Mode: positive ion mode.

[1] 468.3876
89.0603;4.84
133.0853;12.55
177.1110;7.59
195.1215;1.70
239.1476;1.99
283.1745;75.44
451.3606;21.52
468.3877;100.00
Assigned ions: 451.3606 C24H51O7+, 283.1745 C12H27O7+. C24H54NO7+; most likely C24H50O7 as [M+NH4]+. No structure assigned. Class: Organooxygen compounds. (p = 0.98). It comes off at 103 s.
Possible structures for C24H50O7 [M+NH4]+ (probability): Hexaethylene glycol monododecyl ether, CCCCCCCCCCCCOCCOCCOCCOCCOCCOCCO, p=45%; CCCCCCCCCCC(C)OCCOCCOCCOCCOCCOCCO (in silico), p=4%; CCCCCCCC(CCCC)OCCOCCOCCOCCOCCOCCO, p=3%; not listed, p=48%

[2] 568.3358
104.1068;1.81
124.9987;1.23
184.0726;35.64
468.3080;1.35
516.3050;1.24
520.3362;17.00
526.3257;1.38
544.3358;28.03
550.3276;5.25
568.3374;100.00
[M+H]+ of LPC 22:6, C30H50NO7P (rule-based lipid annotation). It comes off at 73 s.

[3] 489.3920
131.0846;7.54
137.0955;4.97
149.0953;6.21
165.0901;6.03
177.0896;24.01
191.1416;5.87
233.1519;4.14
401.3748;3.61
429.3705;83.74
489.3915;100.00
Fragments: 429.3705 C29H49O2+, 177.0896 C11H13O2+, 131.0846 C10H11+. The ion is C31H53O4+. (p = 0.98). It comes off at 346 s.

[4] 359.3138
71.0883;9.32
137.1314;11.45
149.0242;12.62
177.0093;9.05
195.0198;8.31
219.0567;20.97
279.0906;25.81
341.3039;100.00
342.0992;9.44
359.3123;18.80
The ion is C21H43O4+. (p = 0.94). It comes off at 223 s.

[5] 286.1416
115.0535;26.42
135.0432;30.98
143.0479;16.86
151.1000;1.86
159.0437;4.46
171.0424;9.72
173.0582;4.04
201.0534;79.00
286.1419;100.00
C17H19NO3, seen as [M+H]+. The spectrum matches Piperine, O=C(C=CC=Cc1ccc2c(c1)OCO2)N1CCCCC1 (MSI level 2). Compound class: Alkaloids and derivatives. It comes off at 37 s.

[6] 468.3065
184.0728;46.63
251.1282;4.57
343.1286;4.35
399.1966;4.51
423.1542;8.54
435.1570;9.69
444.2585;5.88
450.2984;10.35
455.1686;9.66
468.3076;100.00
Lipid: LPC 14:0 (C22H46NO7P, [M+H]+). It comes off at 62 s.

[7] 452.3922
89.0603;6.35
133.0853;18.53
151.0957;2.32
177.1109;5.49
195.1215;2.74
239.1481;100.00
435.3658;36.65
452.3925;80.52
Assigned ions: 435.3658 C24H51O6+, 239.1481 C10H23O6+. C24H54NO6+; most likely C24H50O6 as [M+NH4]+. No structure assigned. Class: Organooxygen compounds. (p = 0.98). It comes off at 152 s.
Possible structures for C24H50O6 [M+NH4]+ (probability): CCCCCCCCCCCCCCOCCOCCOCCOCCOCCO, p=43%; CCCCCCCCCCCCC(C)OCCOCCOCCOCCOCCO (in silico), p=5%; not listed, p=52%

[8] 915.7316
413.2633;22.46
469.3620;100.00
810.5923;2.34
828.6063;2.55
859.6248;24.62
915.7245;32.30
The ion is C58H100NaO6+. (p = 0.94). It comes off at 335 s.

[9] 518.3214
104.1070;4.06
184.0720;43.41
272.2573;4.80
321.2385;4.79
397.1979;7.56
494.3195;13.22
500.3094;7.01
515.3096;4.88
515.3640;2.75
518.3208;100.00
[M+H]+ of LPC 18:3, C26H48NO7P (rule-based lipid annotation). It comes off at 65 s.

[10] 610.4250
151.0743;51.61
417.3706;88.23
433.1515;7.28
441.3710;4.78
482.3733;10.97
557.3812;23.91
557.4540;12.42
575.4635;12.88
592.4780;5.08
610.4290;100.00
Assigned ions: 417.3706 C28H49O2+, 151.0743 C9H11O2+. C34H60NO8+; most likely C34H56O8 as [M+NH4]+. No structure assigned. Class: Prenol lipids. (p = 0.97). It comes off at 175 s.
Possible structures for C34H56O8 [M+NH4]+ (probability): Cc1c(OC2OC(C(=O)O)C(O)C(O)C2O)cc2c(c1C)OC(C)(CCCC(C)CCCC(C)CCCC(C)C)CC2 (in silico), p=19%; not listed, p=81%

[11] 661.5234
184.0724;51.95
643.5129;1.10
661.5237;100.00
Level 3: SM 31:1;O2 | C36H73N2O6P | [M+H]+. It comes off at 293 s.

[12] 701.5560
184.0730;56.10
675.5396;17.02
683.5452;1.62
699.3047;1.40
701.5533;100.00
Lipid: SM 34:2;O2 (C39H77N2O6P, [M+H]+). Sum composition; the individual chains are not resolved. It comes off at 320 s.

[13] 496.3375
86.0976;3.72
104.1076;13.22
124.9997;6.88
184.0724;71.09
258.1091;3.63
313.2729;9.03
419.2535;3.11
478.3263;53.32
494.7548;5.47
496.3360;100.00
Level 3: LPC 16:0 | C24H50NO7P | [M+H]+. It comes off at 97 s.

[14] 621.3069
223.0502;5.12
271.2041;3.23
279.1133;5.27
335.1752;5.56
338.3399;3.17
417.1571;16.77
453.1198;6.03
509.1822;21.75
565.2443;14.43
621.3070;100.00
Peaks explained: 565.2443 C29H43O7P2+, 509.1822 C25H35O7P2+, 453.1198 C21H27O7P2+, 417.1571 C19H31O6P2+, 279.1133 C15H20O3P+, 223.0502 C11H12O3P+. C33H51O7P2+; most likely C33H50O7P2 as [M+H]+. No structure assigned. Class: Benzene and substituted derivatives. (p = 0.91). It comes off at 278 s.
Possible structures for C33H50O7P2 [M+H]+ (probability): CC(C)(C)c1ccc(OP2OCC3(CO2)COP(=O)(Oc2ccc(C(C)(C)C)cc2C(C)(C)C)OC3)c(C(C)(C)C)c1, p=30%; CC(C)(C)c1ccc(OP2(=O)OCC3(CO2)COP(=O)(c2ccc(C(C)(C)C)cc2C(C)(C)C)OC3)c(C(C)(C)C)c1 (in silico), p=4%; not listed, p=66%

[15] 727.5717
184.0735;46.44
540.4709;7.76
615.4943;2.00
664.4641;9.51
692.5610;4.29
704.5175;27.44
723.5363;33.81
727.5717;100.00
Lipid: SM 36:3;O2 (C41H79N2O6P, [M+H]+). It comes off at 338 s.

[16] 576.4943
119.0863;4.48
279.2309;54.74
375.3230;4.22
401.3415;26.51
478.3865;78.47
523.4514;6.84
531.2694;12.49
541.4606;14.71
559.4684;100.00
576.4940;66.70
Fragments: 559.4684 C36H63O4+, 478.3865 C29H52NO4+, 279.2309 C18H31O2+. The ion is C36H66NO4+. (p = 1.00). It comes off at 230 s.

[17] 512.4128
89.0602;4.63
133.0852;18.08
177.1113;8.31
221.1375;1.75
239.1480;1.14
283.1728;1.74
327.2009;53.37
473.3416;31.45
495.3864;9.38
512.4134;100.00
C26H58NO8+; most likely C26H54O8 as [M+NH4]+. No structure assigned. Class: Organooxygen compounds. (p = 0.95). It comes off at 99 s.
Possible structures for C26H54O8 [M+NH4]+ (probability): Dodecylheptaglycol, CCCCCCCCCCCCOCCOCCOCCOCCOCCOCCOCCO, p=18%; CCCCCCCCCCC(C)OCCOCCOCCOCCOCCOCCOCCO (in silico), p=7%; CCCCCCCC(CCCC)OCCOCCOCCOCCOCCOCCOCCO, p=6%; not listed, p=69%

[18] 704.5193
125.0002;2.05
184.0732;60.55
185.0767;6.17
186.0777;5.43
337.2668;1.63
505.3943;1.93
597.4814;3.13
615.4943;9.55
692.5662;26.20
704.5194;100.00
Peaks explained: 597.4814 C32H70O7P+, 184.0732 C5H15NO4P+. [M+H]+ of PC 30:1, C38H74NO8P (rule-based lipid annotation). It comes off at 338 s.

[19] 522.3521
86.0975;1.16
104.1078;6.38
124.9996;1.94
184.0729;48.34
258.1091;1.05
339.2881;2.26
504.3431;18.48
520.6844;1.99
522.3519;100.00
Fragment formulas: 504.3431 C26H51NO6P+, 339.2881 C21H39O3+, 184.0729 C5H15NO4P+, 124.9996 C2H6O4P+. [M+H]+ of LPC 18:1, C26H52NO7P (rule-based lipid annotation). It comes off at 111 s.

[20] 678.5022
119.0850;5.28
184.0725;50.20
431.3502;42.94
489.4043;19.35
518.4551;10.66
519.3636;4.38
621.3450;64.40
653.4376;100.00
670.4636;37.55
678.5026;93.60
PC 28:0, C36H72NO8P, [M+H]+; phosphatidylcholine by its class-specific fragments. It comes off at 326 s.

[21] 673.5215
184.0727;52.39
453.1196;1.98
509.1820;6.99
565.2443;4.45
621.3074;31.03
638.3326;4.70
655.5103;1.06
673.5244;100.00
[M+H]+ of SM 32:2;O2, C37H73N2O6P (rule-based lipid annotation). Sum composition; the individual chains are not resolved. It comes off at 276 s.

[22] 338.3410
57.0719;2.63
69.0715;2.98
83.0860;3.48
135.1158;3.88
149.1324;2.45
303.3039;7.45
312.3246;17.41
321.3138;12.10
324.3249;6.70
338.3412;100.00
Assigned ions: 321.3138 C22H41O+, 312.3246 C20H42NO+, 303.3039 C22H39+. The ion is C22H44NO+. Class: Fatty Acyls. (p = 1.00). It comes off at 269 s.

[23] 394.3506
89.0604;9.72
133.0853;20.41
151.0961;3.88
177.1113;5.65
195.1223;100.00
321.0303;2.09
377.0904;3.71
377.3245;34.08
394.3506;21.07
Main product ions: 377.3245 C21H45O5+, 195.1223 C8H19O5+. C21H48NO5+; most likely C21H44O5 as [M+NH4]+. No structure assigned. Class: Organooxygen compounds. (p = 0.95). It comes off at 132 s.
Possible structures for C21H44O5 [M+NH4]+ (probability): 2-[2-[2-(2-tridecoxyethoxy)ethoxy]ethoxy]ethanol, CCCCCCCCCCCCCOCCOCCOCCOCCO, p=26%; 2-[2-[2-[2-(11-methyldodecoxy)ethoxy]ethoxy]ethoxy]ethanol, CC(C)CCCCCCCCCCOCCOCCOCCOCCO, p=3%; not listed, p=71%

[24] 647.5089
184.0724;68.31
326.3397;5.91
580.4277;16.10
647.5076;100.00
SM 30:1;O2, C35H71N2O6P, [M+H]+; sphingomyelin by its class-specific fragments. It comes off at 265 s.

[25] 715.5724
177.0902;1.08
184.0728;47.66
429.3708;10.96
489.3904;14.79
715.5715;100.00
Fragments are those of a sphingomyelin. Mass fits SM 35:2;O2, C40H79N2O6P, as [M+H]+. It comes off at 346 s.

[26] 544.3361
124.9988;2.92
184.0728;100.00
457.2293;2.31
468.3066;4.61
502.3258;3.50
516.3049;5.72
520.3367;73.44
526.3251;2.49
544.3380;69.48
Fragment formulas: 516.3049 C26H47NO7P+, 184.0728 C5H15NO4P+. C28H51NO7P+; most likely C28H50NO7P as [M+H]+. No structure assigned. Class: Glycerophospholipids. (p = 0.94). It comes off at 72 s.

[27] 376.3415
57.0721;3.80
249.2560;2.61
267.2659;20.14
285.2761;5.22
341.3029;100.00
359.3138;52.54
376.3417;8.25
C21H46NO4+; most likely C21H42O4 as [M+NH4]+. No structure assigned. Class: Glycerolipids. (p = 1.00). It comes off at 226 s.

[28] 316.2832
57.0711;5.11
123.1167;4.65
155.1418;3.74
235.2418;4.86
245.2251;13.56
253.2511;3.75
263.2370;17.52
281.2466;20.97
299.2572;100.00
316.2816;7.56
The ion is C18H38NO3+. (p = 1.00). It comes off at 67 s.

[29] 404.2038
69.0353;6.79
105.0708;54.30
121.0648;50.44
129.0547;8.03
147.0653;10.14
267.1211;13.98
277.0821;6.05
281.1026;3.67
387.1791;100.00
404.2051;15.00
C22H30NO6+; most likely C22H26O6 as [M+NH4]+. No structure assigned. (p = 0.99). It comes off at 32 s.
Possible structures for C22H26O6 [M+NH4]+ (probability): Cc1ccc(C2OC3COC(c4ccc(C)cc4)OC3C(C(O)CO)O2)cc1, p=47%; Cc1cccc(C2OC3COC(c4cccc(C)c4)OC3C(C(O)CO)O2)c1, p=6%; Cc1ccccc1C1OC2COC(c3ccccc3C)OC2C(C(O)CO)O1, p=5%; Cc1ccc(C2OCC(C3OC(c4ccc(C)cc4)OC3C(O)CO)O2)cc1, p=4%; not listed, p=38%

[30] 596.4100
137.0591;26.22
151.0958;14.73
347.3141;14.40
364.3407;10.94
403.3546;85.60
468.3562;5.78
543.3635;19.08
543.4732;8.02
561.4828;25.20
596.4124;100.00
Assigned ions: 543.3635 C33H51O6+, 403.3546 C27H47O2+, 151.0958 C6H15O4+, 137.0591 C8H9O2+. C33H58NO8+; most likely C33H54O8 as [M+NH4]+. No structure assigned. (p = 0.96). It comes off at 165 s.

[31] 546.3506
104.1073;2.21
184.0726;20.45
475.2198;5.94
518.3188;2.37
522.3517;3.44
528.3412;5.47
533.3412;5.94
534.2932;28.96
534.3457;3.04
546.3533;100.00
lysophosphatidylcholine; LPC 20:3; C28H52NO7P; [M+H]+. It comes off at 100 s.

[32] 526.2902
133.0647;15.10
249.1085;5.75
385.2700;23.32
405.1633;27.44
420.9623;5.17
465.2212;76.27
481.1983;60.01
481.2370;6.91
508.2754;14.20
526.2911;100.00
Level 3: LPE 22:6 | C27H44NO7P | [M+H]+. It comes off at 76 s.

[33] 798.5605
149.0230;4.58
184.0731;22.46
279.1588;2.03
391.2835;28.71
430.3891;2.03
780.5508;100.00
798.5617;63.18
C44H81NO9P+; most likely C44H80NO9P as [M+H]+. No structure assigned. Class: Glycerophospholipids. (p = 0.91). It comes off at 244 s.

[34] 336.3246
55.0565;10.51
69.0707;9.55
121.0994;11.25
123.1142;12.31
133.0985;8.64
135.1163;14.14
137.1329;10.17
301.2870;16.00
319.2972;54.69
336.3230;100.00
The ion is C22H42NO+. (p = 1.00). It comes off at 235 s.

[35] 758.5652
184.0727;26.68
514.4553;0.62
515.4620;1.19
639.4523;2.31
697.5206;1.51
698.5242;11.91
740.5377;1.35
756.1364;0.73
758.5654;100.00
phosphatidylcholine; PC 34:2; C42H80NO8P; [M+H]+. It comes off at 318 s.

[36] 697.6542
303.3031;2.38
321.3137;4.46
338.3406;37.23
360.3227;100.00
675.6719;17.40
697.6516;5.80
The ion is C44H86N2NaO2+. (p = 0.94). It comes off at 270 s.

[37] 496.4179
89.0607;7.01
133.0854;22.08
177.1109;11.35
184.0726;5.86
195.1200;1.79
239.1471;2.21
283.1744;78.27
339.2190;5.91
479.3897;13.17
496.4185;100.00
C26H58NO7+; most likely C26H54O7 as [M+NH4]+. No structure assigned. Class: Organooxygen compounds. (p = 0.99). It comes off at 147 s.
Possible structures for C26H54O7 [M+NH4]+ (probability): 3,6,9,12,15,18-Hexaoxadotriacontan-1-ol, CCCCCCCCCCCCCCOCCOCCOCCOCCOCCOCCO, p=30%; CCCCCCCCCCCCC(C)OCCOCCOCCOCCOCCOCCO (in silico), p=7%; not listed, p=63%

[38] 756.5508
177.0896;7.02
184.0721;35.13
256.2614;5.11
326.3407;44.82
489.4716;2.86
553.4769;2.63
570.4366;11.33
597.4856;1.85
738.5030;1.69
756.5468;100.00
Level 3: PC 34:3 | C42H78NO8P | [M+H]+. It comes off at 249 s.

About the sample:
Organism: Homo sapiens
Sample: material: plasma
Title: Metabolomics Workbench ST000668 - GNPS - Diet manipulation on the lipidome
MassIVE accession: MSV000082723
